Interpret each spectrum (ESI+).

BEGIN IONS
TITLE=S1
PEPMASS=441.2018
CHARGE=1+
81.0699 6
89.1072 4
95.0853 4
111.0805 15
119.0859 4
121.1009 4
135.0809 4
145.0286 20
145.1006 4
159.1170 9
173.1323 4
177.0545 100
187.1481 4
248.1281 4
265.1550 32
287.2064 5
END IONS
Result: Diferuloyl putrescine, COc1cc(C=CC(=O)NCCCCNC(=O)C=Cc2ccc(O)c(OC)c2)ccc1O or a close isomer (C24H28N2O6, [M+H]+). Class: Cinnamic acids and derivatives. Confidence 0.91. It comes off at 231 s.
Chance of each structure for C24H28N2O6 [M+H]+: Diferuloyl putrescine, COc1cc(C=CC(=O)NCCCCNC(=O)C=Cc2ccc(O)c(OC)c2)ccc1O: 22%; COc1cc(C=CC(=O)N(CCCCN)C(=O)C=Cc2ccc(O)c(OC)c2)ccc1O: 5%; not listed: 73%
Peaks: 81.0699: C6H9+; 95.0853: C7H11+; 111.0805: C7H11O+; 119.0859: C9H11+; 121.1009: C9H13+; 145.0286: C9H5O2+; 145.1006: C11H13+; 159.1170: C12H15+; 177.0545: C10H9O3+; 265.1550: C14H21N2O3+

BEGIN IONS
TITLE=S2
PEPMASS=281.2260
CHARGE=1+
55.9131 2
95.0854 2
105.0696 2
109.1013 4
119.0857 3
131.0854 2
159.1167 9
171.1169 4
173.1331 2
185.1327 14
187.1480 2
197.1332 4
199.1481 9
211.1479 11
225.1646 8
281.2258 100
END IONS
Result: Composition C21H29+; not identified further. Confidence 0.99. It comes off at 242 s.
Peaks: 95.0854: C7H11+; 105.0696: C8H9+; 109.1013: C8H13+; 119.0857: C9H11+; 131.0854: C10H11+; 159.1167: C12H15+; 171.1169: C13H15+; 173.1331: C13H17+; 185.1327: C14H17+; 187.1480: C14H19+; 197.1332: C15H17+; 199.1481: C15H19+; 211.1479: C16H19+; 225.1646: C17H21+; 281.2258: C21H29+ precursor

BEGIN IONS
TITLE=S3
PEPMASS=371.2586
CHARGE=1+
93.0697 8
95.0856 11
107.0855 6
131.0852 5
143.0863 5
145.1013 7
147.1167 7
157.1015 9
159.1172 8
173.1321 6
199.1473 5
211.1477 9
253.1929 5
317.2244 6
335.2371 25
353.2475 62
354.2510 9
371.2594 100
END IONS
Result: Composition C24H35O3+; not identified further. Class: Steroids and steroid derivatives. Confidence 1.00. It comes off at 224 s.
Peaks: 93.0697: C7H9+; 95.0856: C7H11+; 107.0855: C8H11+; 131.0852: C10H11+; 143.0863: C11H11+; 145.1013: C11H13+; 147.1167: C11H15+; 157.1015: C12H13+; 159.1172: C12H15+; 173.1321: C13H17+; 199.1473: C15H19+; 211.1477: C16H19+; 335.2371: C24H31O+; 353.2475: C24H33O2+; 371.2594: C24H35O3+ precursor

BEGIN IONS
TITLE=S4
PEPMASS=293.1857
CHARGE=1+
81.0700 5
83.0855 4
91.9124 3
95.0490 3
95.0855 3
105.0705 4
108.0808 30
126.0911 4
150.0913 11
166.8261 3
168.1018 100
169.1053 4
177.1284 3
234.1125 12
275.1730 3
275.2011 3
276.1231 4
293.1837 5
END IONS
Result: Composition C16H25N2O3+; not identified further. Confidence 0.98. It comes off at 220 s.
Peaks: 81.0700: C6H9+; 105.0705: C8H9+; 108.0808: C7H10N+; 126.0911: C7H12NO+; 150.0913: C9H12NO+; 168.1018: C9H14NO2+; 234.1125: C13H16NO3+; 293.1837: C16H25N2O3+ precursor

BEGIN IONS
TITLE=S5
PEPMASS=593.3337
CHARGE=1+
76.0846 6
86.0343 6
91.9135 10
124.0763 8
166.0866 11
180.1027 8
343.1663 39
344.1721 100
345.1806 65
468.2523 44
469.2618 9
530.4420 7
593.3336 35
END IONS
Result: C33H45N4O6+; most likely C33H44N4O6 as [M+H]+. No structure assigned. Class: Tetrapyrroles and derivatives. Confidence 0.97. It comes off at 230 s.
Chance of each structure for C33H44N4O6 [M+H]+: Urobilinogen, CCC1=C(C)C(Cc2[nH]c(Cc3[nH]c(CC4NC(=O)C(C)=C4CC)c(C)c3CCC(=O)O)c(CCC(=O)O)c2C)NC1=O: 49%; CCC=C(C)C(CC1=NC(=Cc2[nH]c(CC3NC(=O)C(C)=C3CC)c(C)c2CCC(=O)O)C(CCC(=O)O)=C1C)NC=O: 4%; not listed: 47%
Peaks: 124.0763: C7H10NO+; 166.0866: C9H12NO2+; 180.1027: C10H14NO2+; 343.1663: C19H23N2O4+; 344.1721: C19H24N2O4+•; 345.1806: C19H25N2O4+; 468.2523: C31H34NO3+; 593.3336: C33H45N4O6+ precursor

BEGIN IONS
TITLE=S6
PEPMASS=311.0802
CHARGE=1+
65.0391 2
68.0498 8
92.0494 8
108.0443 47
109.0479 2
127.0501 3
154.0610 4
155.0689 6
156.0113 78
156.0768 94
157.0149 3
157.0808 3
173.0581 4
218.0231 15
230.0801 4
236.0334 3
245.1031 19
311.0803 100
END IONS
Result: C12H14N4O4S, seen as [M+H]+. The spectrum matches Sulfadimethoxine, COc1cc(NS(=O)(=O)c2ccc(N)cc2)nc(OC)n1 (MSI level 2). Alternative with the same formula: Sulfadoxine (COc1ncnc(NS(=O)(=O)c2ccc(N)cc2)c1OC). Compound class: Benzenoids > Benzene and substituted derivatives. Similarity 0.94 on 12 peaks. It comes off at 218 s.
Peaks: 65.0391: C5H5+; 92.0494: C6H6N+; 108.0443: C6H6NO+; 127.0501: C5H7N2O2+; 154.0610: C6H8N3O2+; 156.0113: C6H6NO2S+; 156.0768: C6H10N3O2+; 218.0231: C6H8N3O4S+; 245.1031: C12H13N4O2+; 311.0803: C12H15N4O4S+ precursor

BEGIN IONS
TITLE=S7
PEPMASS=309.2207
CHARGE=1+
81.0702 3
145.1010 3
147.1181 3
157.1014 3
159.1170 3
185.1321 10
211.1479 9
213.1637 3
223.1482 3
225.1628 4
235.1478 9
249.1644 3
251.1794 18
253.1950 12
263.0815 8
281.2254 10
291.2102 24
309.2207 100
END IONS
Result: Composition C22H29O+; not identified further. Confidence 0.97. It comes off at 242 s.
Peaks: 81.0702: C6H9+; 145.1010: C11H13+; 157.1014: C12H13+; 159.1170: C12H15+; 185.1321: C14H17+; 211.1479: C16H19+; 213.1637: C16H21+; 223.1482: C17H19+; 225.1628: C17H21+; 235.1478: C18H19+; 249.1644: C19H21+; 251.1794: C19H23+; 253.1950: C19H25+; 281.2254: C21H29+; 291.2102: C22H27+; 309.2207: C22H29O+ precursor

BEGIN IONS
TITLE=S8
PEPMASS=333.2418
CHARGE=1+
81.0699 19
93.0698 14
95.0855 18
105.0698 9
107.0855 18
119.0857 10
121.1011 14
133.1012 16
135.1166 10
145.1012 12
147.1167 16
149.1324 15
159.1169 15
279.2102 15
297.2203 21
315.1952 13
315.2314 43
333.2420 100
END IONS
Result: C21H33O3+; most likely C21H32O3 as [M+H]+. No structure assigned. Class: Steroids and steroid derivatives. Confidence 0.88. It comes off at 238 s.
Chance of each structure for C21H32O3 [M+H]+: Alfaxalone, CC(=O)C1CCC2C3CCC4CC(O)CCC4(C)C3C(=O)CC12C: 30%; CC(=O)C1=CCC2C3CCC4CC(O)C(O)CC4(C)C3CCC12C: 13%; 21-Hydroxypregnenolone, CC12CCC(O)CC1=CCC1C2CCC2(C)C(C(=O)CO)CCC12: 12%; CC(=O)C1CCC2C3CC(O)=C4CC(O)CCC4(C)C3CCC12C: 8%; not listed: 37%
Peaks: 81.0699: C6H9+; 93.0698: C7H9+; 95.0855: C7H11+; 105.0698: C8H9+; 107.0855: C8H11+; 119.0857: C9H11+; 121.1011: C9H13+; 133.1012: C10H13+; 135.1166: C10H15+; 145.1012: C11H13+; 147.1167: C11H15+; 149.1324: C11H17+; 159.1169: C12H15+; 279.2102: C21H27+; 297.2203: C21H29O+; 315.2314: C21H31O2+; 333.2420: C21H33O3+ precursor

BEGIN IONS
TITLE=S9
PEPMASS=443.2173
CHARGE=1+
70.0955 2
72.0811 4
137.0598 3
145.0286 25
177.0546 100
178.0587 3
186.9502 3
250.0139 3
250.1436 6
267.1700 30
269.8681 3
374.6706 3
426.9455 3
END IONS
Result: Composition C24H31N2O6+; not identified further. Class: Cinnamic acids and derivatives. Confidence 0.95. It comes off at 216 s.
Peaks: 72.0811: C4H10N+; 145.0286: C9H5O2+; 177.0546: C10H9O3+; 250.1436: C14H20NO3+; 267.1700: C14H23N2O3+

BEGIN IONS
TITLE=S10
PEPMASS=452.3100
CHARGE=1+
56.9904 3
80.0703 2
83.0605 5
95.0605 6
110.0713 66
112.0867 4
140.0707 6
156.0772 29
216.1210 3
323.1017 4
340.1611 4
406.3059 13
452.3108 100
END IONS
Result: C24H42N3O5+; most likely C24H41N3O5 as [M+H]+. No structure assigned. Class: Carboxylic acids and derivatives. Confidence 0.92. It comes off at 242 s.
Chance of each structure for C24H41N3O5 [M+H]+: O=C(O)CCCCCCCCCCCCCCCCC(=O)NC(Cc1cnc[nH]1)C(=O)O (in silico): 12%; O=C(CCCCCCCC1OC1CCCCCCCCO)NC(Cc1cnc[nH]1)C(=O)O (in silico): 4%; not listed: 84%
Peaks: 83.0605: C4H7N2+; 95.0605: C5H7N2+; 110.0713: C5H8N3+; 112.0867: C5H10N3+; 140.0707: C7H10NO2+; 156.0772: C6H10N3O2+; 406.3059: C23H40N3O3+; 452.3108: C24H42N3O5+ precursor

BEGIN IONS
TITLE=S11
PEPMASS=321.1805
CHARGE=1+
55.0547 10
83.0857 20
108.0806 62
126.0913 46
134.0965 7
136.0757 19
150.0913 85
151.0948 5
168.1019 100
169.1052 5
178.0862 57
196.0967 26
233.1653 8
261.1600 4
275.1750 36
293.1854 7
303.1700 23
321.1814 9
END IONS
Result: C17H25N2O4+; most likely C17H24N2O4 as [M+H]+. No structure assigned. Confidence 0.92. It comes off at 219 s.
Peaks: 55.0547: C4H7+; 83.0857: C6H11+; 108.0806: C7H10N+; 126.0913: C7H12NO+; 134.0965: C9H12N+; 136.0757: C8H10NO+; 150.0913: C9H12NO+; 168.1019: C9H14NO2+; 178.0862: C10H12NO2+; 196.0967: C10H14NO3+; 233.1653: C14H21N2O+; 261.1600: C15H21N2O2+; 275.1750: C16H23N2O2+; 293.1854: C16H25N2O3+; 303.1700: C17H23N2O3+; 321.1814: C17H25N2O4+ precursor

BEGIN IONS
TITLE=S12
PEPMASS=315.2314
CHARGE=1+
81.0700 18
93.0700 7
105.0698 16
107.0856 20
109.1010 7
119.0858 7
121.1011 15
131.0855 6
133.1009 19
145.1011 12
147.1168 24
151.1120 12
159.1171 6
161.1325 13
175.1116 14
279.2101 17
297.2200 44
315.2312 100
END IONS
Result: Composition C21H31O2+; not identified further. Class: Steroids and steroid derivatives. Confidence 1.00. It comes off at 238 s.
Peaks: 81.0700: C6H9+; 93.0700: C7H9+; 105.0698: C8H9+; 107.0856: C8H11+; 109.1010: C8H13+; 119.0858: C9H11+; 121.1011: C9H13+; 131.0855: C10H11+; 133.1009: C10H13+; 145.1011: C11H13+; 147.1168: C11H15+; 151.1120: C10H15O+; 159.1171: C12H15+; 161.1325: C12H17+; 175.1116: C12H15O+; 279.2101: C21H27+; 297.2200: C21H29O+; 315.2312: C21H31O2+ precursor

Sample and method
Source: Rattus
Mass spectrometer: Q Exactive
Preparation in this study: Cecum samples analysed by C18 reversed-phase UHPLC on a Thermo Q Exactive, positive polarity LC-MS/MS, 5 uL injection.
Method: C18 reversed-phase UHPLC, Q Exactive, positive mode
Material: cecum
Study: SEED - Rat Cecum
Keywords: SEED, CMI, rat, cecum
Repository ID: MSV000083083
